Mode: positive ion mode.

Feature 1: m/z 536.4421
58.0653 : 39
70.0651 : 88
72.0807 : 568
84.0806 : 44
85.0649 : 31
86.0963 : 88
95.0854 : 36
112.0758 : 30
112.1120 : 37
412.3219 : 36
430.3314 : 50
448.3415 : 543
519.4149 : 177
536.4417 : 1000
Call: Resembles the [M+H]+ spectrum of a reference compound (CC(CCC(=O)NCCCNCCCCN)C1CCC2C3C(O)CC4CC(O)CCC4(C)C3CCC12C, m/z 520.4473); the precursor differs by +O. So [M+H]+ of C31H57N3O4. Most simply an extra oxygen (hydroxylated or oxidized form), position undetermined. Treat the relationship as a lead only. RT = 4.3 min.
Peaks: 536.4417 C31H58N3O4+ precursor; 519.4149 C31H55N2O4+; 448.3415 C27H46NO4+; 112.1120 C7H14N+; 112.0758 C6H10NO+; 95.0854 C7H11+; 85.0649 C5H9O+; 84.0806 C5H10N+; 72.0807 C4H10N+; 58.0653 C3H8N+

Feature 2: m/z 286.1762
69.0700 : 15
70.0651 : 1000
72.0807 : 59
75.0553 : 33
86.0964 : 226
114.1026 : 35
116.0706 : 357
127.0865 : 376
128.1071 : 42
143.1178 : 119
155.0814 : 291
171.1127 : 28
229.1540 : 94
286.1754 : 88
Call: Ion C13H24N3O4+, likely [M+H]+ of C13H23N3O4; structure open. Estimated probability 0.99. RT = 3.5 min.
Candidates for C13H23N3O4 [M+H]+, with the chance of each: Gly-Pro-Ile, CCC(C)C(NC(=O)C1CCCN1C(=O)CN)C(=O)O 16%; Gly-Pro-Leu, CC(C)CC(NC(=O)C1CCCN1C(=O)CN)C(=O)O 10%; not listed 74%
Peaks: 286.1754 C13H24N3O4+ precursor; 229.1540 C11H21N2O3+; 155.0814 C7H11N2O2+; 143.1178 C7H15N2O+; 128.1071 C7H14NO+; 127.0865 C6H11N2O+; 116.0706 C5H10NO2+; 86.0964 C5H12N+; 72.0807 C4H10N+; 70.0651 C4H8N+

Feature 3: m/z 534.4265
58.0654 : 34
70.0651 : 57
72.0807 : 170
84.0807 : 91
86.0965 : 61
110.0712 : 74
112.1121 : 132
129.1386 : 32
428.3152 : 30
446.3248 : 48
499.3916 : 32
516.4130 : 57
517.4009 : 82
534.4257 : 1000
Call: Ion C31H56N3O4+, likely [M+H]+ of C31H55N3O4; structure open. Likely class: Steroids and steroid derivatives. Estimated probability 0.93. RT = 4.5 min.
Candidates for C31H55N3O4 [M+H]+, with the chance of each: CC(CCC(=O)NCCCNCCCCN)C1CCC2C3C(=O)CC4CC(O)CCC4(C)C3CC(O)C12C (in silico) 9%; CC(CCC(=O)NCCCCNCCCN)C1CCC2C3C(=O)CC4CC(O)CCC4(C)C3CC(O)C12C (in silico) 4%; CC(CCC(=O)NCCCNCCCCN)C1CCC2C3C(=O)C(O)C4CC(O)CCC4(C)C3CCC12C (in silico) 4%; not listed 83%
Peaks: 534.4257 C31H56N3O4+ precursor; 517.4009 C31H53N2O4+; 446.3248 C27H44NO4+; 129.1386 C7H17N2+; 112.1121 C7H14N+; 110.0712 C5H8N3+; 86.0965 C5H12N+; 84.0807 C5H10N+; 72.0807 C4H10N+; 70.0651 C4H8N+; 58.0654 C3H8N+

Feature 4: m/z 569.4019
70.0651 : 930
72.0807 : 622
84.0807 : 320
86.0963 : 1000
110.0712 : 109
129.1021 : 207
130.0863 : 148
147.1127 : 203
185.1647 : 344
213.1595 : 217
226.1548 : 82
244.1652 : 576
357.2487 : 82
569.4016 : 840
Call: Ion C28H53N6O6+, likely [M+H]+ of C28H52N6O6; structure open. Likely class: Polypeptides. Estimated probability 0.99. RT = 3.7 min.
Peaks: 569.4016 C28H53N6O6+ precursor; 357.2487 C17H33N4O4+; 244.1652 C11H22N3O3+; 226.1548 C11H20N3O2+; 213.1595 C11H21N2O2+; 185.1647 C10H21N2O+; 147.1127 C6H15N2O2+; 130.0863 C6H12NO2+; 129.1021 C6H13N2O+; 110.0712 C5H8N3+; 86.0963 C5H12N+; 84.0807 C5H10N+; 72.0807 C4H10N+; 70.0651 C4H8N+

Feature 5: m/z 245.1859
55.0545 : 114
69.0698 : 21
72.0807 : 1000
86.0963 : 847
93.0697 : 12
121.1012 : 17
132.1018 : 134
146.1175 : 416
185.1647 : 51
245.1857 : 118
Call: Ion C12H25N2O3+, likely [M+H]+ of C12H24N2O3; structure open. Likely class: Carboxylic acids and derivatives. Estimated probability 1.00. RT = 4.1 min.
Peaks: 245.1857 C12H25N2O3+ precursor; 185.1647 C10H21N2O+; 146.1175 C7H16NO2+; 132.1018 C6H14NO2+; 86.0963 C5H12N+; 72.0807 C4H10N+; 55.0545 C4H7+

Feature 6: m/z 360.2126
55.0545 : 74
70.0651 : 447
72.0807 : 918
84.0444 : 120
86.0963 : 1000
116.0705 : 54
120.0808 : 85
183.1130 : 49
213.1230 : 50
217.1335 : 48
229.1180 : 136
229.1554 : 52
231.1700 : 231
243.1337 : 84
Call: Ion C16H30N3O6+, likely [M+H]+ of C16H29N3O6; structure open. Estimated probability 0.92. RT = 3.9 min.
Peaks: 243.1337 C11H19N2O4+; 231.1700 C11H23N2O3+; 229.1554 C11H21N2O3+; 229.1180 C10H17N2O4+; 217.1335 C13H17N2O+; 213.1230 C10H17N2O3+; 183.1130 C9H15N2O2+; 120.0808 C8H10N+; 116.0705 C5H10NO2+; 86.0963 C5H12N+; 84.0444 C4H6NO+; 72.0807 C4H10N+; 70.0651 C4H8N+; 55.0545 C4H7+

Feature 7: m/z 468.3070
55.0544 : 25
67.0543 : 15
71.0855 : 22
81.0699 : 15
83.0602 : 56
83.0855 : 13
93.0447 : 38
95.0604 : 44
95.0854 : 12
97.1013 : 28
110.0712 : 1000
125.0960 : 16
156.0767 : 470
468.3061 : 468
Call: Ion formula C24H42N3O6+; adduct and structure open. Likely class: Carboxylic acids and derivatives. Estimated probability 1.00. RT = 4.6 min.
Peaks: 468.3061 C24H42N3O6+ precursor; 156.0767 C6H10N3O2+; 110.0712 C5H8N3+; 95.0604 C5H7N2+; 83.0602 C4H7N2+

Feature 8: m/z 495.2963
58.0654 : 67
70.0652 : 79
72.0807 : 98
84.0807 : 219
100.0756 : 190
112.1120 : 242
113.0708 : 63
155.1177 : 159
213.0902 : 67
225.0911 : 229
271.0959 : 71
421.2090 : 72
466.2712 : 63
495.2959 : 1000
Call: Ion C28H39N4O4+, likely [M+H]+ of C28H38N4O4; structure open. Likely class: Macrolactams. Estimated probability 0.96. RT = 3.8 min.
Candidates for C28H38N4O4 [M+H]+, with the chance of each: O=C1CC2NCCCNCCCCN(CCCN1)C(=O)CCc1ccc(O)c(c1)Oc1ccc2cc1 (in silico) 17%; O=C1CC2NCCCNCCCCN(CCCN1)C(=O)C(Cc1ccc(O)cc1)c1cc2ccc1O (in silico) 3%; not listed 80%
Peaks: 495.2959 C28H39N4O4+ precursor; 466.2712 C27H36N3O4+; 271.0959 C16H15O4+; 225.0911 C15H13O2+; 213.0902 C14H13O2+; 155.1177 C8H15N2O+; 113.0708 C5H9N2O+; 112.1120 C7H14N+; 100.0756 C5H10NO+; 84.0807 C5H10N+; 72.0807 C4H10N+; 70.0652 C4H8N+; 58.0654 C3H8N+

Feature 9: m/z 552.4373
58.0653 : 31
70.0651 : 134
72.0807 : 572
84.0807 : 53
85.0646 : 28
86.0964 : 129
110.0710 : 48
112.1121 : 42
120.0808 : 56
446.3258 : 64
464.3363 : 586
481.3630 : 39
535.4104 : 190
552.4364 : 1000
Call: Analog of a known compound (CC(CCC(=O)NCCCNCCCCN)C1CCC2C3C(O)CC4CC(O)CCC4(C)C3CCC12C); mass difference +31.9898, +O2. So [M+H]+ of C31H57N3O5. The scaffold is a hypothesis. RT = 4.2 min.
Peaks: 552.4364 C31H58N3O5+ precursor; 535.4104 C31H55N2O5+; 464.3363 C27H46NO5+; 112.1121 C7H14N+; 85.0646 C5H9O+; 84.0807 C5H10N+; 72.0807 C4H10N+; 58.0653 C3H8N+

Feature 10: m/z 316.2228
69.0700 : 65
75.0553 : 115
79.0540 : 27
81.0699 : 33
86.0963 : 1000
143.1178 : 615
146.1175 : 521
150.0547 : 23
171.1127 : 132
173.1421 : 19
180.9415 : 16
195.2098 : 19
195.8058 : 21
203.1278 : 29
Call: Ion C15H30N3O4+, likely [M+H]+ of C15H29N3O4; structure open. Estimated probability 0.98. RT = 4.6 min.
Peaks: 171.1127 C8H15N2O2+; 146.1175 C7H16NO2+; 143.1178 C7H15N2O+; 86.0963 C5H12N+; 75.0553 C2H7N2O+; 69.0700 C5H9+

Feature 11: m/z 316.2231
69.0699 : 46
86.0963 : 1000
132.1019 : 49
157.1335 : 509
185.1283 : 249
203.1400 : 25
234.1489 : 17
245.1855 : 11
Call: Ion C15H30N3O4+, likely [M+H]+ of C15H29N3O4; structure open. Estimated probability 0.99. RT = 4.0 min.
Candidates for C15H29N3O4 [M+H]+, with the chance of each: Ala-Ile-Ile, CCC(C)C(NC(=O)C(NC(=O)C(C)N)C(C)CC)C(=O)O 8%; Ala-Ile-Leu, CCC(C)C(NC(=O)C(C)N)C(=O)NC(CC(C)C)C(=O)O 6%; Ala-Leu-Ile, CCC(C)C(NC(=O)C(CC(C)C)NC(=O)C(C)N)C(=O)O 5%; Ala-Leu-Leu, CC(C)CC(NC(=O)C(CC(C)C)NC(=O)C(C)N)C(=O)O 3%; not listed 78%
Peaks: 185.1283 C9H17N2O2+; 157.1335 C8H17N2O+; 132.1019 C6H14NO2+; 86.0963 C5H12N+; 69.0699 C5H9+

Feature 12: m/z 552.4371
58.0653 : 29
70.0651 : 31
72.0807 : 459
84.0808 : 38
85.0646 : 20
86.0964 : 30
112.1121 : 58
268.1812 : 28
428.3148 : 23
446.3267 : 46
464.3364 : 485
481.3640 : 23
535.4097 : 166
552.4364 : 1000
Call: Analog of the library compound (CC(CCC(=O)NCCCNCCCCN)C1CCC2C3C(O)CC4CC(O)CCC4(C)C3CCC12C); mass difference +31.9898, +O2. Formula C31H57N3O5, [M+H]+. Reads as two more oxygens. The scaffold is a hypothesis. RT = 4.2 min.
Peaks: 552.4364 C31H58N3O5+ precursor; 535.4097 C31H55N2O5+; 464.3364 C27H46NO5+; 112.1121 C7H14N+; 85.0646 C5H9O+; 84.0808 C5H10N+; 72.0807 C4H10N+; 58.0653 C3H8N+

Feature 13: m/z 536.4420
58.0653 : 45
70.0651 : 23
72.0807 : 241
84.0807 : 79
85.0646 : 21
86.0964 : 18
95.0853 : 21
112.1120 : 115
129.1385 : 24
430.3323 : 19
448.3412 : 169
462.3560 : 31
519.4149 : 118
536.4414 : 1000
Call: Ion C31H58N3O4+, likely [M+H]+ of C31H57N3O4; structure open. Estimated probability 0.94. RT = 4.4 min.
Peaks: 536.4414 C31H58N3O4+ precursor; 519.4149 C31H55N2O4+; 462.3560 C28H48NO4+; 448.3412 C27H46NO4+; 129.1385 C7H17N2+; 112.1120 C7H14N+; 95.0853 C7H11+; 86.0964 C5H12N+; 85.0646 C5H9O+; 84.0807 C5H10N+; 72.0807 C4H10N+; 70.0651 C4H8N+; 58.0653 C3H8N+

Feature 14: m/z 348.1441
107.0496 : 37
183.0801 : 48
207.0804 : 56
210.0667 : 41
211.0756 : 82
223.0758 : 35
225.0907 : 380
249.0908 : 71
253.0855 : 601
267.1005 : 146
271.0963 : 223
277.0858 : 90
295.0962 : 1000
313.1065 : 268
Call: Ion formula C18H22NO6+; adduct and structure open. Likely class: Phenylpropanoic acids. Estimated probability 0.99. RT = 4.4 min.
Peaks: 313.1065 C18H17O5+; 295.0962 C18H15O4+; 277.0858 C18H13O3+; 271.0963 C16H15O4+; 267.1005 C17H15O3+; 253.0855 C16H13O3+; 249.0908 C17H13O2+; 225.0907 C15H13O2+; 211.0756 C14H11O2+; 207.0804 C15H11O+; 183.0801 C13H11O+

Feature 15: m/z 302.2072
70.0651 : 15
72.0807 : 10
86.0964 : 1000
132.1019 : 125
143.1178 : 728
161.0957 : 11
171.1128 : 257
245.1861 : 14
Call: Ion C14H28N3O4+, likely [M+H]+ of C14H27N3O4; structure open. Estimated probability 0.99. RT = 4.1 min.
Candidates for C14H27N3O4 [M+H]+, with the chance of each: Gly-Ile-Ile, CCC(C)C(NC(=O)C(NC(=O)CN)C(C)CC)C(=O)O 17%; Gly-Leu-Ile, CCC(C)C(NC(=O)C(CC(C)C)NC(=O)CN)C(=O)O 5%; Gly-Ile-Leu, CCC(C)C(NC(=O)CN)C(=O)NC(CC(C)C)C(=O)O 4%; not listed 74%
Peaks: 171.1128 C8H15N2O2+; 143.1178 C7H15N2O+; 132.1019 C6H14NO2+; 86.0964 C5H12N+

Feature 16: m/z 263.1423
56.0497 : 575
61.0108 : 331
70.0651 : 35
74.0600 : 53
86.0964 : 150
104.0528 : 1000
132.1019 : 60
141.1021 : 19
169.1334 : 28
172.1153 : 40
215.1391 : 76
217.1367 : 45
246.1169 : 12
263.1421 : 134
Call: Ion C11H23N2O3S+, likely [M+H]+ of C11H22N2O3S; structure open. Likely class: Carboxylic acids and derivatives. Estimated probability 1.00. RT = 3.5 min.
Candidates for C11H22N2O3S [M+H]+, with the chance of each: methionylisoleucine, CCC(C)C(NC(=O)C(N)CCSC)C(=O)O 42%; Met-Leu, CSCCC(N)C(=O)NC(CC(C)C)C(=O)O 17%; not listed 41%
Peaks: 263.1421 C11H23N2O3S+ precursor; 217.1367 C10H21N2OS+; 215.1391 C10H19N2O3+; 132.1019 C6H14NO2+; 104.0528 C4H10NS+; 86.0964 C5H12N+; 74.0600 C3H8NO+; 61.0108 C2H5S+; 56.0497 C3H6N+

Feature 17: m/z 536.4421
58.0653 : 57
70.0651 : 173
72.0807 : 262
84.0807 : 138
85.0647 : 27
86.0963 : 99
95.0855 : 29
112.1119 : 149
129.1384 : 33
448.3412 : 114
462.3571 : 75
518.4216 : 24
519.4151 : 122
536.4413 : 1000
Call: Ion formula C31H58N3O4+; adduct and structure open. Estimated probability 1.00. RT = 4.4 min.
Peaks: 536.4413 C31H58N3O4+ precursor; 519.4151 C31H55N2O4+; 462.3571 C28H48NO4+; 448.3412 C27H46NO4+; 129.1384 C7H17N2+; 112.1119 C7H14N+; 95.0855 C7H11+; 86.0963 C5H12N+; 85.0647 C5H9O+; 84.0807 C5H10N+; 72.0807 C4H10N+; 70.0651 C4H8N+; 58.0653 C3H8N+

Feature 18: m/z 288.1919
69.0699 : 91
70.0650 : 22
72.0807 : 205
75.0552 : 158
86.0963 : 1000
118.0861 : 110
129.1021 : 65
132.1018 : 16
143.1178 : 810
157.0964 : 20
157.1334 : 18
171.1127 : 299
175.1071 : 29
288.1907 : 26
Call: Ion C13H26N3O4+, likely [M+H]+ of C13H25N3O4; structure open. Estimated probability 0.99. RT = 3.6 min.
Candidates for C13H25N3O4 [M+H]+, with the chance of each: Gly-Ile-Val, CCC(C)C(NC(=O)CN)C(=O)NC(C(=O)O)C(C)C 23%; Gly-Leu-Val, CC(C)CC(NC(=O)CN)C(=O)NC(C(=O)O)C(C)C 7%; not listed 70%
Peaks: 288.1907 C13H26N3O4+ precursor; 171.1127 C8H15N2O2+; 143.1178 C7H15N2O+; 129.1021 C6H13N2O+; 118.0861 C5H12NO2+; 86.0963 C5H12N+; 75.0552 C2H7N2O+; 72.0807 C4H10N+; 69.0699 C5H9+

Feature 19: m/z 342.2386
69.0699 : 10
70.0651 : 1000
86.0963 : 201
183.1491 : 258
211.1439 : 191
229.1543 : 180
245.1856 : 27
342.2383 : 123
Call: diprotin A, C17H31N3O4, [M+H]+, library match (level 2). SMILES CCC(C)C(N)C(=O)N1CCCC1C(=O)NC(C(=O)O)C(C)CC A positional isomer or stereoisomer could give the same spectrum. Compound class: Organic acids and derivatives > Carboxylic acids and derivatives. RT = 4.1 min.
Peaks: 342.2383 C17H32N3O4+ precursor; 229.1543 C11H21N2O3+; 211.1439 C11H19N2O2+; 183.1491 C10H19N2O+; 86.0963 C5H12N+; 70.0651 C4H8N+; 69.0699 C5H9+

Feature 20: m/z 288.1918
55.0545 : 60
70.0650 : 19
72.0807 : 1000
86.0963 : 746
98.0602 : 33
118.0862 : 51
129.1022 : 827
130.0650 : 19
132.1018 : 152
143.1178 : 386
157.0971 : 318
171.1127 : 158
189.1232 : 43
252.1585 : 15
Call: Ion C13H26N3O4+, likely [M+H]+ of C13H25N3O4; structure open. Likely class: Carboxylic acids and derivatives. Estimated probability 0.97. RT = 3.7 min.
Candidates for C13H25N3O4 [M+H]+, with the chance of each: Gly-Val-Leu, CC(C)CC(NC(=O)C(NC(=O)CN)C(C)C)C(=O)O 32%; Gly-Val-Ile, CCC(C)C(NC(=O)C(NC(=O)CN)C(C)C)C(=O)O 7%; not listed 61%
Peaks: 189.1232 C8H17N2O3+; 171.1127 C8H15N2O2+; 157.0971 C7H13N2O2+; 143.1178 C7H15N2O+; 132.1018 C6H14NO2+; 129.1022 C6H13N2O+; 118.0862 C5H12NO2+; 86.0963 C5H12N+; 72.0807 C4H10N+; 55.0545 C4H7+

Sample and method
Source: Mus musculus
MS platform: Q Exactive
Study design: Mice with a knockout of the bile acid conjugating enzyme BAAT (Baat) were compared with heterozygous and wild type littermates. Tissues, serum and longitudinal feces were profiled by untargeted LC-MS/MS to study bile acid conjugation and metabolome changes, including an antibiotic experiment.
Material: cecum
Extract: 70% methanol
Project: BAAT knockout mouse metabolome
Accession: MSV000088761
